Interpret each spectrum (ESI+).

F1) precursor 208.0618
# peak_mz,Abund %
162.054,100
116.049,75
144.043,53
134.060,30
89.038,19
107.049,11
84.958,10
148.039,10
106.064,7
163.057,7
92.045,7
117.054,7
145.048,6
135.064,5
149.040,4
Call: Ion C10H10NO4+, likely [M+H]+ of C10H9NO4; structure open. (p = 0.99). Retention time: 1.8 min.
Possible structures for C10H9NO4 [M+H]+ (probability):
2-(7-hydroxy-2-oxo-1,3-dihydroindol-3-yl)acetic acid, O=C(O)CC1C(=O)Nc2c(O)cccc21 (0.14)
2-(6-hydroxy-2-oxo-1,3-dihydroindol-3-yl)acetic acid, O=C(O)CC1C(=O)Nc2cc(O)ccc21 (0.05)
2-(5-hydroxy-2-oxo-1,3-dihydroindol-3-yl)acetic acid, O=C(O)CC1C(=O)Nc2ccc(O)cc21 (in silico) (0.03)
other (0.78)
Assigned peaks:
162.054: C9H8NO2+
148.039: C8H6NO2+
144.043: C9H6NO+
134.060: C8H8NO+
116.049: C8H6N+
107.049: C7H7O+
106.064: C7H8N+
89.038: C7H5+

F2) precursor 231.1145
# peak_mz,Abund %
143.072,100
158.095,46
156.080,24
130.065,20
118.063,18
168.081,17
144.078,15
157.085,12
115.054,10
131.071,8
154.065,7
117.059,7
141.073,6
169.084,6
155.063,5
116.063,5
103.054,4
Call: Putatively Tetrahydroharman-3-carboxylic acid (C13H14N2O2, [M+H]+): CC1NC(C(=O)O)Cc2c1[nH]c1ccccc21. Belongs to Harmala alkaloids. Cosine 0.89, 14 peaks. Retention time: 2.0 min.
Assigned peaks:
168.081: C12H10N+
158.095: C11H12N+
156.080: C11H10N+
154.065: C11H8N+
143.072: C10H9N+•
130.065: C9H8N+ indolylmethyl (quinolinium)
115.054: C9H7+

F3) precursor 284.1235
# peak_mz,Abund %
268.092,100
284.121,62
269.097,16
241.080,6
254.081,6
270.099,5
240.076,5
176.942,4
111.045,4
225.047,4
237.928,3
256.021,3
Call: C16H18N3S, seen as [M]+. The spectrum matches Methylene Blue cation, C[N+](C)=c1ccc2nc3ccc(N(C)C)cc3sc-2c1 (MSI level 2). (Organoheterocyclic compounds > Benzothiazines). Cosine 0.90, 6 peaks. Retention time: 4.0 min.
Assigned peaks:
284.121: precursor
241.080: C14H13N2S+
225.047: C13H9N2S+

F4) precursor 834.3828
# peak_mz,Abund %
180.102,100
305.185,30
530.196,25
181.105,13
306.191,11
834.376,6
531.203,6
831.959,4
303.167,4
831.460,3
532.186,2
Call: No confident match or formula. Retention time: 4.1 min.

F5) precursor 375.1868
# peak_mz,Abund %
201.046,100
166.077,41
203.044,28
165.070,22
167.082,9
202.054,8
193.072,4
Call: C21H27ClN2O2, seen as [M+H]+. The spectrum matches Hydroxyzine, OCCOCCN1CCN(C(c2ccccc2)c2ccc(Cl)cc2)CC1 (MSI level 2). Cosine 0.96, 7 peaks. Retention time: 4.5 min.
Assigned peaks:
201.046: C13H10Cl+ from *C(c1ccccc1)c1ccc(Cl)cc1
193.072: C7H14ClN2O2+
166.077: C13H10+•
165.070: C13H9+

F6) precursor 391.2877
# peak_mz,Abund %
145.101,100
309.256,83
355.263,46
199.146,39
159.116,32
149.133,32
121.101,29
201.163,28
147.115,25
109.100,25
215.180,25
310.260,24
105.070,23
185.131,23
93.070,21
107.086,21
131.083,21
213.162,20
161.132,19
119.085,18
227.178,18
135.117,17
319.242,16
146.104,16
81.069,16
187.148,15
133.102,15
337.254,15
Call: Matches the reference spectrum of 12-Ketolithocholic acid. Formula C24H38O4, ion [M+H]+, structure CC(CCC(=O)O)C1CCC2C3CCC4CC(O)CCC4(C)C3CC(=O)C12C. Retention time: 5.7 min.
Assigned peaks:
355.263: C24H35O2+
319.242: C24H31+
309.256: C23H33+
227.178: C17H23+
215.180: C16H23+
213.162: C16H21+
201.163: C15H21+
187.148: C14H19+
185.131: C14H17+
161.132: C12H17+
159.116: C12H15+
149.133: C11H17+
145.101: C11H13+
135.117: C10H15+
121.101: C9H13+
119.085: C9H11+
109.100: C8H13+
107.086: C8H11+
105.070: C8H9+
93.070: C7H9+
81.069: C6H9+

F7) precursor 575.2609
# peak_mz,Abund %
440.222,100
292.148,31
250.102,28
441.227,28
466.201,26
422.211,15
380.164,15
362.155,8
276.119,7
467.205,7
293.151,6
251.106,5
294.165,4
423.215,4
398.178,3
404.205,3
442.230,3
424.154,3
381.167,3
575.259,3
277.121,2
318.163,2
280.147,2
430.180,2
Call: [M+H]+ of C33H35FN2O6. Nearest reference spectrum para-Hydroxyatorvastatin, CC(C)c1c(C(=O)Nc2ccc(O)cc2)c(-c2ccccc2)c(-c2ccc(F)cc2)n1CCC(O)CC(O)CC(=O)O; the fit is partial, so an isomer is as likely. The isomer ortho-Hydroxyatorvastatin (CC(C)c1c(C(=O)Nc2ccccc2O)c(-c2ccccc2)c(-c2ccc(F)cc2)n1CCC(O)CC(O)CC(=O)O) fits about as well. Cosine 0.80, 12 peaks. Retention time: 5.7 min.
Assigned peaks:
575.259: precursor
404.205: C22H30NO6+
294.165: C20H21FN+
292.148: C20H19FN+
280.147: C19H19FN+
276.119: C19H15FN+
250.102: C17H13FN+

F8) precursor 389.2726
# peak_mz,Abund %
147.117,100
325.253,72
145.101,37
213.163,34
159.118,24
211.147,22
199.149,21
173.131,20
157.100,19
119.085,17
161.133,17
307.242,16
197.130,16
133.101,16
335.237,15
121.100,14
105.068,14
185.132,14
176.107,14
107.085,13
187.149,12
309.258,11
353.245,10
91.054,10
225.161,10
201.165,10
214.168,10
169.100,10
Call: Ion formula C24H37O4+; adduct and structure open. Class: Steroids and steroid derivatives. (p = 1.00). Retention time: 5.7 min.
Assigned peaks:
353.245: C24H33O2+
335.237: C24H31O+
325.253: C23H33O+
309.258: C23H33+
307.242: C23H31+
213.163: C16H21+
211.147: C16H19+
187.149: C14H19+
185.132: C14H17+
173.131: C13H17+
169.100: C13H13+
161.133: C12H17+
157.100: C12H13+
147.117: C11H15+
145.101: C11H13+
133.101: C10H13+
119.085: C9H11+
107.085: C8H11+
91.054: C7H7+

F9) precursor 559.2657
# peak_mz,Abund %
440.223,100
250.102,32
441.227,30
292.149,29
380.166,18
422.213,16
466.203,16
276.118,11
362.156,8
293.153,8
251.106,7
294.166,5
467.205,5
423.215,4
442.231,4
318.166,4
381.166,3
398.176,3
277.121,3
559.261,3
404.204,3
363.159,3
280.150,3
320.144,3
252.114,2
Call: Ion C33H36FN2O5+, likely [M+H]+ of C33H35FN2O5; structure open. Class: Pyrroles. (p = 1.00). Retention time: 5.9 min.
Assigned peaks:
559.261: precursor
380.166: C23H23FNO3+
362.156: C23H21FNO2+
294.166: C20H21FN+
292.149: C20H19FN+
276.118: C19H15FN+
250.102: C17H13FN+

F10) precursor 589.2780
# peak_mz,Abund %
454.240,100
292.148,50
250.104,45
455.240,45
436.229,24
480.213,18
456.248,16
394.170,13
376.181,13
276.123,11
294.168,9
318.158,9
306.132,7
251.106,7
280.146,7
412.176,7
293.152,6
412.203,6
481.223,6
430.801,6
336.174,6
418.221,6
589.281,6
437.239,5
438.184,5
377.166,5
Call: Ion C34H38FN2O6+, likely [M+H]+ of C34H37FN2O6; structure open. Class: Pyrroles. (p = 0.95). Retention time: 6.2 min.
Possible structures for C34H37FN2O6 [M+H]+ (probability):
COC(=O)CC(O)CC(O)CCn1c(-c2ccc(F)cc2)c(-c2ccccc2)c(C(=O)Nc2ccc(O)cc2)c1C(C)C (in silico) (0.06)
COC(=O)CC(O)CC(O)CCn1c(-c2ccc(F)cc2)c(-c2ccccc2)c(C(=O)Nc2ccccc2O)c1C(C)C (in silico) (0.06)
other (0.88)
Assigned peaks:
480.213: C31H30NO4+
455.240: C27H35O6+
418.221: C23H32NO6+
412.176: C23H26NO6+
306.132: C16H20NO5+
294.168: C16H24NO4+
292.148: C20H19FN+

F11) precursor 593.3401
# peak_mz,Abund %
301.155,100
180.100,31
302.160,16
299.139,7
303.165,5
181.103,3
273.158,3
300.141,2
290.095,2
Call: Ion formula C33H45N4O6+; adduct and structure open. (p = 1.00). Retention time: 6.7 min.
Assigned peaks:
301.155: C17H21N2O3+
299.139: C17H19N2O3+
180.100: C10H14NO2+

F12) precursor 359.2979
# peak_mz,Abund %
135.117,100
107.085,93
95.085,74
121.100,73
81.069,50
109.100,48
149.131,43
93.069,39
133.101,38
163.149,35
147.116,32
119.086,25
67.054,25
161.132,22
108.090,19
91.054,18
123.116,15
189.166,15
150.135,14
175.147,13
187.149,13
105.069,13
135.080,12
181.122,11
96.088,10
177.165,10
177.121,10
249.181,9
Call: Ion formula C24H39O2+; adduct and structure open. Class: Steroids and steroid derivatives. (p = 1.00). Retention time: 6.9 min.
Assigned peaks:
181.122: C11H17O2+
175.147: C13H19+
161.132: C12H17+
149.131: C11H17+
147.116: C11H15+
135.117: C10H15+
135.080: C9H11O+
133.101: C10H13+
123.116: C9H15+
121.100: C9H13+
119.086: C9H11+
109.100: C8H13+
107.085: C8H11+
105.069: C8H9+
95.085: C7H11+
93.069: C7H9+
91.054: C7H7+
81.069: C6H9+
67.054: C5H7+

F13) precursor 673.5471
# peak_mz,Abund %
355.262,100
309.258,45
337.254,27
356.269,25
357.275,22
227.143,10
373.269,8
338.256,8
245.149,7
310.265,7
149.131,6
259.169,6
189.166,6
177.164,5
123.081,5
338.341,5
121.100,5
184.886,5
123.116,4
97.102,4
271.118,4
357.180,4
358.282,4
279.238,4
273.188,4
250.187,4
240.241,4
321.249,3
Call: Ion C42H73O6+, likely [M+H]+ of C42H72O6; structure open. (p = 0.92). Retention time: 9.6 min.
Possible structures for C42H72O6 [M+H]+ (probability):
CCCCCCC(O)CCCCCCCCCCC(=O)OC1CCC2(C)C(CCC3C2CC(=O)C2(C)C(C(C)CCC(=O)O)CCC32)C1 (in silico) (0.09)
CCCCCCCCC=CCCCCCCCC(=O)OC1CCC2(C)C(C1)CC(O)C1C2CC(O)C2(C)C(C(C)CCC(=O)O)CCC12 (0.07)
other (0.84)
Assigned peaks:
356.269: C24H36O2+•
355.262: C24H35O2+
337.254: C24H33O+
309.258: C23H33+
271.118: C13H19O6+
259.169: C17H23O2+
227.143: C16H19O+
177.164: C13H21+
123.116: C9H15+
97.102: C7H13+

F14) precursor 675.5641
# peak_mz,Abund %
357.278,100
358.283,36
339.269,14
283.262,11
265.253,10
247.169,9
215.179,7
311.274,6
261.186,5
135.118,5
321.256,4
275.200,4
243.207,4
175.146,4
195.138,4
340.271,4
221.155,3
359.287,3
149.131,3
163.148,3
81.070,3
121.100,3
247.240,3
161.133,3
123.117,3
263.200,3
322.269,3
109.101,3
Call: Ion formula C42H75O6+; adduct and structure open. Class: Steroids and steroid derivatives. (p = 0.90). Retention time: 9.8 min.
Assigned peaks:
357.278: C24H37O2+
339.269: C24H35O+
321.256: C24H33+
311.274: C23H35+
283.262: C18H35O2+
275.200: C18H27O2+
265.253: C18H33O+
247.169: C16H23O2+
215.179: C16H23+
195.138: C12H19O2+

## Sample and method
Organism: Homo sapiens
MS platform: maXis
Preparation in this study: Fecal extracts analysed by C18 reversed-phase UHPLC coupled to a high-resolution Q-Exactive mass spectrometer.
Material: feces
Clinical group: ulcerative colitis
Project: IBD Severity Part 2 Human Samples
